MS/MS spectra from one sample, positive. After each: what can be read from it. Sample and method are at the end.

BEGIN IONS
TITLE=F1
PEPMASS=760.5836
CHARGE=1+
60.081 5 C3H10N+
86.096 26 C5H12N+
125.000 18 C2H6O4P+
184.073 100 C5H15NO4P+
END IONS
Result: Fragments are those of a phosphatidylcholine. Mass fits PC 34:1, C42H82NO8P, as [M+H]+. Sum composition; the individual chains are not resolved. It comes off at 8.9 min.

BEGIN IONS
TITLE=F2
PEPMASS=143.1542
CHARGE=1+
55.054 7 C4H7+ loss of C4H12N2
72.081 52 C4H10N+ loss of C4H9N
100.112 100 C6H14N+ loss of C2H5N
114.115 10
143.154 12 C8H19N2+ (precursor)
END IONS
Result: Composition C8H19N2+; not identified further. It comes off at 8.9 min.

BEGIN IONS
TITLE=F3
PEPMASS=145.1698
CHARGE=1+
55.054 6 C4H7+ loss of C4H14N2
62.929 11
72.081 9 C4H10N+ loss of C4H11N
100.112 100 C6H14N+ loss of C2H7N
121.966 27
END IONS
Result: Best ion formula, uncertain: C8H21N2+. It comes off at 8.9 min.
Structure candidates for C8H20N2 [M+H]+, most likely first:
  1-N,1-N,3-N,3-N-tetramethylbutane-1,3-diamine, CC(CCN(C)C)N(C)C (10%)
  N',N'-dimethylhexane-1,6-diamine, CN(C)CCCCCCN (7%)
  N,N'-diethylbutane-1,4-diamine, CCNCCCCNCC (4%)
  something else (79%)

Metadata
Source: Mus musculus
MS platform: Q Exactive
Run details: material: cecum; extract: 70% methanol; genotype: Baat knockout
Project: BAAT knockout mouse metabolome
Keywords: Mouse, bile acid, BAAT
